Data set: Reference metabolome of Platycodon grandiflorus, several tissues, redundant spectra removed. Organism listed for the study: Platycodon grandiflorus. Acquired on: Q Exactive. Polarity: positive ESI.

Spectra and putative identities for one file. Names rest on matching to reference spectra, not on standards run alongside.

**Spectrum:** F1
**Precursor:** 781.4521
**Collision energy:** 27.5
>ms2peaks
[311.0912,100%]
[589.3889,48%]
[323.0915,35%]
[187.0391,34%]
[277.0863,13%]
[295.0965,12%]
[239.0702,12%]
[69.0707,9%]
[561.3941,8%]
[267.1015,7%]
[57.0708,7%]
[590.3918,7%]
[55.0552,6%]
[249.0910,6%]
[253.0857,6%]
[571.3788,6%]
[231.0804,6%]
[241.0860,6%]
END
No annotation.

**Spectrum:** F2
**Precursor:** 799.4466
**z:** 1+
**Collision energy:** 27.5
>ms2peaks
[485.3260,100%] "C30H45O5+"
[455.3156,81%] "C29H43O4+"
[503.3364,69%] "C30H47O6+"
[119.0858,47%] "C9H11+"
[85.0291,46%] "C4H5O2+"
[95.0861,45%] "C7H11+"
[187.1482,41%] "C14H19+"
[145.1012,33%] "C11H13+"
[203.1431,31%] "C14H19O+"
[105.0702,29%] "C8H9+"
[71.0499,25%] "C4H7O+"
[107.0860,21%] "C8H11+"
[131.0856,20%] "C10H11+"
[133.1013,20%] "C10H13+"
[93.0705,20%] "C7H9+"
[159.1168,20%] "C12H15+"
[467.3157,19%] "C30H43O4+"
[121.1014,19%] "C9H13+"
END
Ion C41H67O15+, likely [M+H]+ of C41H66O15; structure open. Confidence 0.98.

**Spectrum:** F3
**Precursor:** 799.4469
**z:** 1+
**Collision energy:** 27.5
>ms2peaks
[485.3262,100%] "C30H45O5+"
[455.3157,90%] "C29H43O4+"
[503.3365,75%] "C30H47O6+"
[85.0291,57%] "C4H5O2+"
[119.0859,45%] "C9H11+"
[95.0861,44%] "C7H11+"
[187.1482,41%] "C14H19+"
[203.1431,34%] "C14H19O+"
[145.1013,32%] "C11H13+"
[97.0289,30%] "C5H5O2+"
[73.0292,28%] "C3H5O2+"
[105.0703,26%] "C8H9+"
[69.0343,25%] "C4H5O+"
[71.0499,23%] "C4H7O+"
[131.0856,23%] "C10H11+"
[107.0859,21%] "C8H11+"
[57.0344,20%] "C3H5O+"
[133.1015,19%] "C10H13+"
END
Ion C41H67O15+, likely [M+H]+ of C41H66O15; structure open. Confidence 0.98.

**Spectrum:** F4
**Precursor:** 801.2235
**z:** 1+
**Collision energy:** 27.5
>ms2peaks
[639.1708,100%] "C32H31O14+"
[257.0446,58%] "C14H9O5+"
[286.0472,31%] "C15H10O6+•"
[131.0494,19%] "C9H7O+"
[132.0572,19%] "C9H8O+•"
[287.0547,19%] "C15H11O6+"
[161.0599,19%] "C10H9O2+"
[477.1184,18%] "C26H21O9+"
[192.0781,17%] "C11H12O3+•"
[258.0518,16%]
[149.0599,13%] "C9H9O2+"
[640.1738,11%]
[297.0395,11%] "C16H9O6+"
[577.1704,10%] "C31H29O11+"
[323.0552,10%] "C18H11O6+"
[167.0705,9%] "C9H11O3+"
[621.1611,9%] "C32H29O13+"
[495.1281,9%]
END
Composition C38H41O19+; not identified further. Confidence 0.94.

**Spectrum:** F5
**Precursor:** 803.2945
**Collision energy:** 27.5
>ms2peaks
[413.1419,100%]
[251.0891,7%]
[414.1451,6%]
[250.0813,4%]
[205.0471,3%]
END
Unknown.

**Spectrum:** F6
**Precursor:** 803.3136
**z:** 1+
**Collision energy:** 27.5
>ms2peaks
[641.2609,100%]
[456.1558,42%] "C26H22N3O5+"
[476.1821,32%] "C26H26N3O6+"
[438.1454,28%] "C26H20N3O4+"
[609.2345,25%]
[623.2498,22%]
[488.1815,20%] "C27H26N3O6+"
[249.1024,16%] "C16H13N2O+"
[642.2639,14%]
[166.0866,13%] "C9H12NO2+"
[368.1402,12%] "C23H18N3O2+"
[398.1880,10%] "C25H24N3O2+"
[412.1663,10%] "C25H22N3O3+"
[384.1722,9%] "C24H22N3O2+"
[122.0604,9%] "C7H8NO+"
[136.0759,9%] "C8H10NO+"
[277.0977,9%] "C17H13N2O2+"
[354.1227,9%]
END
Ion C41H47N4O13+, likely [M+H]+ of C41H46N4O13; structure open. Confidence 0.99.

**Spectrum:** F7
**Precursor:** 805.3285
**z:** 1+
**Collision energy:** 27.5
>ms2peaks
[611.2496,100%]
[204.0655,49%] "C11H10NO3+"
[458.1707,38%] "C26H24N3O5+"
[399.1576,32%] "C24H21N3O3+•"
[172.0393,27%]
[325.1181,24%] "C18H17N2O4+"
[398.1498,23%] "C24H20N3O3+"
[190.0498,22%] "C10H8NO3+"
[166.0864,21%] "C9H12NO2+"
[416.1600,20%] "C21H24N2O7+•"
[269.1284,19%] "C16H17N2O2+"
[287.1385,16%]
[227.1179,16%] "C14H15N2O+"
[357.1450,16%] "C19H21N2O5+"
[773.3030,16%] "C40H45N4O12+ loss of CH4O"
[612.2523,16%]
[446.1707,15%] "C25H24N3O5+"
[138.0913,12%] "C8H12NO+"
END
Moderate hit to Ep-PxB-5, C=CC1=C(C)C(=Cc2[nH]c(C3c4[nH]c(Cc5[nH]c(C=O)c(C)c5CCOC5OC(CO)C(O)C(O)C5O)c(C)c4C(=O)C3C(=O)OC)c(CCC(=O)O)c2C)NC1=O; C41H48N4O13 as [M+H]+. The formula is firmer than the structure.

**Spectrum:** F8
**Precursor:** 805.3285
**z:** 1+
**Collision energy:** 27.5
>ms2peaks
[611.2496,100%]
[204.0655,49%] "C11H10NO3+"
[458.1707,38%] "C26H24N3O5+"
[399.1576,32%] "C24H21N3O3+•"
[172.0393,27%]
[325.1181,24%] "C18H17N2O4+"
[398.1498,23%] "C24H20N3O3+"
[190.0498,22%] "C10H8NO3+"
[166.0864,21%] "C9H12NO2+"
[416.1600,20%] "C21H24N2O7+•"
[269.1284,19%] "C16H17N2O2+"
[287.1385,16%]
[227.1179,16%] "C14H15N2O+"
[357.1450,16%] "C19H21N2O5+"
[773.3030,16%] "C40H45N4O12+ loss of CH4O"
[612.2523,16%]
[446.1707,15%] "C25H24N3O5+"
[138.0913,12%] "C8H12NO+"
END
Level 3: C41H48N4O13 | [M+H]+ | Ep-PxB-5 or isomer | O=Cc1[nH]c(Cc2[nH]c3c(c2C)C(=O)C(C(=O)OC)C3c2[nH]c(C=C3NC(=O)C(C=C)=C3C)c(C)c2CCC(=O)O)c(CCOC2OC(CO)C(O)C(O)C2O)c1C

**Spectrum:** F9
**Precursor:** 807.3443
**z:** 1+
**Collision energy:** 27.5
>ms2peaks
[613.2656,100%]
[297.1234,53%] "C17H17N2O3+"
[337.1179,48%]
[166.0863,46%] "C9H12NO2+"
[285.1234,41%] "C16H17N2O3+"
[490.1971,34%] "C27H28N3O6+"
[279.1128,33%] "C17H15N2O2+"
[204.0655,32%] "C11H10NO3+"
[136.0757,28%] "C8H10NO+"
[448.1866,28%] "C25H26N3O5+"
[152.0706,26%] "C8H10NO2+"
[775.3183,24%] "C40H47N4O12+ loss of CH4O"
[267.1128,23%] "C16H15N2O2+"
[325.1183,22%] "C18H17N2O4+"
[172.0394,22%] "C10H6NO2+"
[138.0914,21%] "C8H12NO+"
[251.1179,19%] "C16H15N2O+"
[652.2505,19%] "C33H38N3O11+"
END
Ion C41H51N4O13+, likely [M+H]+ of C41H50N4O13; structure open. Confidence 0.97.
Ranked candidates for C41H50N4O13 [M+H]+: C=CC1=C(C)C(Cc2[nH]c(C3c4[nH]c(Cc5[nH]c(C=O)c(C)c5CCOC5OC(CO)C(O)C(O)C5O)c(C)c4C(=O)C3C(=O)OC)c(CCC(=O)O)c2C)NC1=O (0.47); none of these (0.53)

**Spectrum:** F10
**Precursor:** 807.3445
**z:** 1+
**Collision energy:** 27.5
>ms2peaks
[613.2656,100%]
[297.1234,52%] "C17H17N2O3+"
[337.1182,48%] "C19H17N2O4+"
[166.0865,45%] "C9H12NO2+"
[285.1234,39%] "C16H17N2O3+"
[490.1971,36%] "C27H28N3O6+"
[279.1129,32%] "C17H15N2O2+"
[204.0656,31%] "C11H10NO3+"
[136.0759,30%] "C8H10NO+"
[448.1866,30%] "C25H26N3O5+"
[152.0706,27%] "C8H10NO2+"
[172.0396,27%] "C10H6NO2+"
[267.1127,22%] "C16H15N2O2+"
[325.1186,22%] "C18H17N2O4+"
[775.3191,22%] "C40H47N4O12+ loss of CH4O"
[138.0913,20%] "C8H12NO+"
[111.0445,19%] "C6H7O2+"
[251.1179,19%] "C16H15N2O+"
END
Ion C41H51N4O13+, likely [M+H]+ of C41H50N4O13; structure open. Confidence 0.98.
Ranked candidates for C41H50N4O13 [M+H]+: C=CC1=C(C)C(Cc2[nH]c(C3c4[nH]c(Cc5[nH]c(C=O)c(C)c5CCOC5OC(CO)C(O)C(O)C5O)c(C)c4C(=O)C3C(=O)OC)c(CCC(=O)O)c2C)NC1=O (0.47); none of these (0.53)

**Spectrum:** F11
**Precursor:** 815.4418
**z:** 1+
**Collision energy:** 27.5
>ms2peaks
[485.3265,100%] "C30H45O5+"
[455.3156,72%] "C29H43O4+"
[503.3369,62%] "C30H47O6+"
[119.0859,41%] "C9H11+"
[187.1482,35%] "C14H19+"
[95.0861,34%] "C7H11+"
[203.1432,31%] "C14H19O+"
[145.1012,27%] "C11H13+"
[105.0703,26%] "C8H9+"
[107.0860,19%] "C8H11+"
[93.0704,19%] "C7H9+"
[133.1013,19%] "C10H13+"
[131.0856,17%] "C10H11+"
[81.0705,17%] "C6H9+"
[159.1171,16%] "C12H15+"
[157.1015,15%] "C12H13+"
[467.3158,15%] "C30H43O4+"
[173.1325,13%] "C13H17+"
END
Ion C41H67O16+, likely [M+H]+ of C41H66O16; structure open. Confidence 0.98.

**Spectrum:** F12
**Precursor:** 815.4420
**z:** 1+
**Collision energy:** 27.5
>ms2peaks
[485.3263,100%] "C30H45O5+"
[455.3157,88%] "C29H43O4+"
[503.3367,61%] "C30H47O6+"
[187.1482,42%] "C14H19+"
[95.0861,42%] "C7H11+"
[119.0858,40%] "C9H11+"
[145.1013,32%] "C11H13+"
[203.1432,32%] "C14H19O+"
[105.0702,21%] "C8H9+"
[133.1013,20%] "C10H13+"
[131.0858,20%] "C10H11+"
[107.0860,19%] "C8H11+"
[159.1170,19%] "C12H15+"
[173.1327,17%] "C13H17+"
[121.1015,16%] "C9H13+"
[201.1639,16%] "C15H21+"
[467.3166,16%] "C30H43O4+"
[109.1016,16%] "C8H13+"
END
Ion C41H67O16+, likely [M+H]+ of C41H66O16; structure open. Confidence 0.98.

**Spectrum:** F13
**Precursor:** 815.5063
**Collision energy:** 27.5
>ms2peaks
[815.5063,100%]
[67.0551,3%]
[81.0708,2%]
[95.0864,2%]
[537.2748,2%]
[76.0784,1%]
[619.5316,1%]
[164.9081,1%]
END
Not annotated.

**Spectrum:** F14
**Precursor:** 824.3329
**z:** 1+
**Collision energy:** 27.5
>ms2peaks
[209.0809,100%] "C11H13O4+"
[191.0704,62%] "C11H11O3+"
[181.0496,50%] "C9H9O4+"
[167.0704,45%] "C9H11O3+"
[149.0598,32%] "C9H9O2+"
[177.0547,19%] "C10H9O3+"
[121.0651,19%] "C8H9O+"
[181.0856,18%] "C10H13O3+"
[163.0755,18%] "C10H11O2+"
[263.0916,17%] "C14H15O5+"
[106.0417,17%] "C7H6O+•"
[417.1543,17%] "C22H25O8+"
[103.0547,15%] "C8H7+"
[131.0493,14%] "C9H7O+"
[91.0548,10%] "C7H7+"
[148.0520,9%]
[125.0599,8%] "C7H9O2+"
[107.0497,8%] "C7H7O+"
END
Ion C39H54NO18+, likely [M+NH4]+ of C39H50O18; structure open. Class: Lignan glycosides. Confidence 0.94.
Ranked candidates for C39H50O18 [M+NH4]+: COc1cc(C2OCC3C(c4cc(OC)c(OC(CO)C(O)c5cc(OC)c(OC6OC(CO)C(O)C(O)C6O)c(OC)c5)c(OC)c4)OCC23)cc(OC)c1O (0.09); COc1cc(C(O)C(CO)Oc2c(OC)cc(C3OCC4C(c5cc(OC)c(OC6OC(CO)C(O)C(O)C6O)c(OC)c5)OCC34)cc2OC)cc(OC)c1O (0.07); none of these (0.84)

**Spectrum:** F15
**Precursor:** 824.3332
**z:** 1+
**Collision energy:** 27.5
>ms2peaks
[209.0809,100%] "C11H13O4+"
[191.0703,55%] "C11H11O3+"
[181.0496,48%] "C9H9O4+"
[167.0705,33%] "C9H11O3+"
[149.0599,29%] "C9H9O2+"
[177.0548,22%] "C10H9O3+"
[121.0651,19%] "C8H9O+"
[417.1546,19%] "C22H25O8+"
[181.0854,17%] "C10H13O3+"
[163.0754,17%] "C10H11O2+"
[103.0547,16%] "C8H7+"
[106.0418,16%] "C7H6O+•"
[131.0494,15%] "C9H7O+"
[263.0916,14%] "C14H15O5+"
[153.0910,9%] "C9H13O2+"
[91.0548,9%] "C7H7+"
[93.0341,8%] "C6H5O+"
[107.0497,8%] "C7H7O+"
END
Ion C39H54NO18+, likely [M+NH4]+ of C39H50O18; structure open. Class: Lignan glycosides. Confidence 0.99.

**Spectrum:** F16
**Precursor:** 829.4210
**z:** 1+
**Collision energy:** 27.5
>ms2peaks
[485.3262,100%] "C30H45O5+"
[455.3156,96%] "C29H43O4+"
[503.3365,64%] "C30H47O6+"
[119.0857,48%] "C9H11+"
[95.0861,48%] "C7H11+"
[187.1482,45%] "C14H19+"
[203.1431,38%] "C14H19O+"
[145.1011,38%] "C11H13+"
[105.0703,27%] "C8H9+"
[107.0860,24%] "C8H11+"
[133.1014,23%] "C10H13+"
[93.0704,23%] "C7H9+"
[467.3150,23%]
[81.0706,22%] "C6H9+"
[159.1169,21%] "C12H15+"
[121.1016,19%] "C9H13+"
[131.0856,19%] "C10H11+"
[109.1017,17%] "C8H13+"
END
Ion C41H65O17+, likely [M+H]+ of C41H64O17; structure open. Confidence 0.94.

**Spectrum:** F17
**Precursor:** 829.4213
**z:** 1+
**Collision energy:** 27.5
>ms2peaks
[517.3159,100%] "C30H45O7+"
[187.1483,63%] "C14H19+"
[203.1431,44%] "C14H19O+"
[469.2943,44%]
[145.1013,38%] "C11H13+"
[119.0858,36%] "C9H11+"
[95.0861,35%] "C7H11+"
[455.3157,32%] "C29H43O4+"
[107.0859,24%] "C8H11+"
[131.0857,22%] "C10H11+"
[499.3062,22%] "C30H43O6+"
[105.0703,21%] "C8H9+"
[133.1015,18%] "C10H13+"
[201.1640,18%] "C15H21+"
[81.0706,17%] "C6H9+"
[159.1169,17%] "C12H15+"
[173.1325,16%] "C13H17+"
[213.1640,16%] "C16H21+"
END
Ion C41H65O17+, likely [M+H]+ of C41H64O17; structure open. Confidence 1.00.

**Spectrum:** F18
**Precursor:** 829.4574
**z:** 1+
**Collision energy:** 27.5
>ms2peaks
[485.3262,100%] "C30H45O5+"
[455.3156,80%] "C29H43O4+"
[503.3367,68%] "C30H47O6+"
[85.0291,55%] "C4H5O2+"
[119.0858,47%] "C9H11+"
[187.1482,45%] "C14H19+"
[95.0861,42%] "C7H11+"
[203.1432,35%] "C14H19O+"
[145.1012,33%] "C11H13+"
[71.0499,25%] "C4H7O+"
[105.0703,25%] "C8H9+"
[131.0857,21%] "C10H11+"
[159.1169,20%] "C12H15+"
[107.0860,20%] "C8H11+"
[133.1013,20%] "C10H13+"
[93.0704,20%] "C7H9+"
[467.3152,18%] "C30H43O4+"
[201.1638,18%] "C15H21+"
END
Ion C42H69O16+, likely [M+H]+ of C42H68O16; structure open. Confidence 1.00.

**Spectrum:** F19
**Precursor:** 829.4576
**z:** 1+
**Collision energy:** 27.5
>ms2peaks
[95.0861,100%] "C7H11+"
[203.1431,98%] "C14H19O+"
[85.0291,86%] "C4H5O2+"
[187.1483,84%] "C14H19+"
[119.0858,83%] "C9H11+"
[145.1013,64%] "C11H13+"
[107.0859,59%] "C8H11+"
[469.3319,55%] "C30H45O4+"
[451.3208,48%] "C30H43O3+"
[201.1638,47%] "C15H21+"
[105.0704,45%] "C8H9+"
[159.1170,43%] "C12H15+"
[109.1016,43%] "C8H13+"
[173.1327,43%] "C13H17+"
[487.3428,42%] "C30H47O5+"
[121.1014,39%] "C9H13+"
[133.1013,39%] "C10H13+"
[131.0857,38%] "C10H11+"
END
Ion C42H69O16+, likely [M+H]+ of C42H68O16; structure open. Confidence 0.93.

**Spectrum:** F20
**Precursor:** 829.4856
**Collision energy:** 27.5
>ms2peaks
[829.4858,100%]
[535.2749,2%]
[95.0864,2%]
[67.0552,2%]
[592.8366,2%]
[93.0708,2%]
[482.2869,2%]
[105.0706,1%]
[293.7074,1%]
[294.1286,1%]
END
No annotation.

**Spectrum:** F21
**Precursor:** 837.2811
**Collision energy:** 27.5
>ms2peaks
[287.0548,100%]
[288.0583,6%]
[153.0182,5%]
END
Unknown.

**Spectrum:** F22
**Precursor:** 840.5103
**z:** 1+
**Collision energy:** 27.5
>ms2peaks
[498.3942,100%] "C32H52NO3+"
[516.4053,74%] "C32H54NO4+"
[840.5105,71%] "precursor"
[85.0291,70%] "C4H5O2+"
[308.2220,52%] "C18H30NO3+"
[119.0858,49%] "C9H11+"
[95.0862,36%] "C7H11+"
[105.0704,34%] "C8H9+"
[133.1015,33%] "C10H13+"
[107.0860,33%] "C8H11+"
[189.1638,28%] "C14H21+"
[121.1016,27%] "C9H13+"
[678.4584,26%] "C38H64NO9+"
[97.0291,25%] "C5H5O2+"
[81.0707,23%] "C6H9+"
[135.1168,23%] "C10H15+"
[147.1171,21%] "C11H15+"
[109.1016,21%] "C8H13+"
END
Ion C44H74NO14+, likely [M+H]+ of C44H73NO14; structure open. Confidence 0.82.

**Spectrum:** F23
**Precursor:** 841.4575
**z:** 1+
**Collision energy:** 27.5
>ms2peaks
[189.0759,100%] "C8H13O5+"
[129.0549,63%] "C6H9O3+"
[111.0445,52%] "C6H7O2+"
[83.0499,43%] "C5H7O+"
[71.0500,40%] "C4H7O+"
[485.3262,37%] "C30H45O5+"
[171.0654,36%] "C8H11O4+"
[455.3154,29%] "C29H43O4+"
[85.0291,28%] "C4H5O2+"
[503.3371,21%] "C30H47O6+"
[187.1484,19%] "C14H19+"
[119.0858,17%] "C9H11+"
[113.0601,15%] "C6H9O2+"
[95.0861,15%] "C7H11+"
[203.1432,15%] "C14H19O+"
[105.0703,12%] "C8H9+"
[145.1012,12%] "C11H13+"
[131.0856,9%] "C10H11+"
END
Ion C43H69O16+, likely [M+H]+ of C43H68O16; structure open. Confidence 0.97.

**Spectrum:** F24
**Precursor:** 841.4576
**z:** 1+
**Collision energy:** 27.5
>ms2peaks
[189.0758,100%] "C8H13O5+"
[129.0548,61%] "C6H9O3+"
[111.0444,52%] "C6H7O2+"
[83.0498,47%] "C5H7O+"
[71.0499,41%] "C4H7O+"
[171.0652,37%] "C8H11O4+"
[485.3261,37%] "C30H45O5+"
[85.0290,32%] "C4H5O2+"
[455.3153,30%] "C29H43O4+"
[187.1482,18%] "C14H19+"
[503.3369,17%] "C30H47O6+"
[119.0858,17%] "C9H11+"
[95.0861,16%] "C7H11+"
[203.1433,14%] "C14H19O+"
[113.0601,14%] "C6H9O2+"
[145.1013,10%] "C11H13+"
[105.0702,10%] "C8H9+"
[131.0858,9%] "C10H11+"
END
Ion C43H69O16+, likely [M+H]+ of C43H68O16; structure open. Class: Prenol lipids. Confidence 0.97.

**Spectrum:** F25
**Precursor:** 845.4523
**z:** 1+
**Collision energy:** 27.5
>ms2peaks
[449.3052,100%] "C30H41O3+"
[421.3109,83%] "C29H41O2+"
[119.0858,82%] "C9H11+"
[145.1013,76%] "C11H13+"
[107.0860,74%] "C8H11+"
[467.3158,71%] "C30H43O4+"
[187.1483,66%] "C14H19+"
[159.1168,64%] "C12H15+"
[185.1326,62%] "C14H17+"
[183.1170,60%] "C14H15+"
[105.0704,58%] "C8H9+"
[405.3151,58%] "C29H41O+"
[199.1482,56%] "C15H19+"
[133.1013,56%] "C10H13+"
[95.0861,52%] "C7H11+"
[85.0291,50%] "C4H5O2+"
[201.1642,47%] "C15H21+"
[171.1171,44%] "C13H15+"
END
Ion C42H69O17+, likely [M+H]+ of C42H68O17; structure open. Confidence 0.95.

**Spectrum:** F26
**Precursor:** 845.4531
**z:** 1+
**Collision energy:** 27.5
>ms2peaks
[501.3211,100%] "C30H45O6+"
[85.0291,70%] "C4H5O2+"
[145.1012,68%] "C11H13+"
[471.3108,65%] "C29H43O5+"
[519.3318,60%] "C30H47O7+"
[185.1326,59%] "C14H17+"
[173.1326,49%] "C13H17+"
[119.0858,45%] "C9H11+"
[131.0856,45%] "C10H11+"
[187.1482,43%] "C14H19+"
[203.1432,42%] "C14H19O+"
[159.1169,41%] "C12H15+"
[105.0703,39%] "C8H9+"
[71.0499,38%] "C4H7O+"
[199.1481,36%] "C15H19+"
[157.1013,35%] "C12H13+"
[483.3105,31%] "C30H43O5+"
[143.0857,29%] "C11H11+"
END
Ion C42H69O17+, likely [M+H]+ of C42H68O17; structure open. Confidence 0.98.

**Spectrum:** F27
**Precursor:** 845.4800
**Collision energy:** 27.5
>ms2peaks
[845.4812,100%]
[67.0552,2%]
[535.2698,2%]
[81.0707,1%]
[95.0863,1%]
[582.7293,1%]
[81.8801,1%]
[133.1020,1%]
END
Not annotated.

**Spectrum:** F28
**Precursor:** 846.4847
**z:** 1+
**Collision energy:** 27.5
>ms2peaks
[451.3217,100%] "C30H43O3+"
[187.1483,89%] "C14H19+"
[145.1011,81%] "C11H13+"
[469.3314,74%] "C30H45O4+"
[405.3155,72%] "C29H41O+"
[201.1641,72%] "C15H21+"
[119.0858,72%] "C9H11+"
[105.0703,70%] "C8H9+"
[85.0292,60%] "C4H5O2+"
[159.1172,56%] "C12H15+"
[95.0862,55%] "C7H11+"
[199.1479,48%] "C15H19+"
[107.0861,48%] "C8H11+"
[133.1010,47%] "C10H13+"
[189.1639,46%] "C14H21+"
[121.1017,43%] "C9H13+"
[173.1329,41%] "C13H17+"
[433.3116,41%] "C30H41O2+"
END
Composition C42H72NO16+; not identified further. Confidence 1.00.

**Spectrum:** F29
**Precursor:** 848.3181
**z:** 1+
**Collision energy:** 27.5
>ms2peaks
[137.0597,100%] "C8H9O2+"
[297.1119,35%] "C18H17O4+"
[147.0440,21%] "C9H7O2+"
[161.0598,21%] "C10H9O2+"
[309.1118,17%]
[327.1225,12%] "C19H19O5+"
[173.0597,11%] "C11H9O2+"
[131.0492,8%] "C9H7O+"
[219.0804,7%] "C16H11O+"
[251.1065,7%] "C17H15O2+"
[85.0290,6%] "C4H5O2+"
[277.0859,6%] "C18H13O3+"
[119.0495,5%] "C8H7O+"
[163.0752,5%] "C10H11O2+"
[265.0859,5%] "C17H13O3+"
[279.1016,4%] "C18H15O3+"
[122.0363,4%]
[91.0548,4%]
END
Ion C37H54NO21+, likely [M+NH4]+ of C37H50O21; structure open. Confidence 0.95.
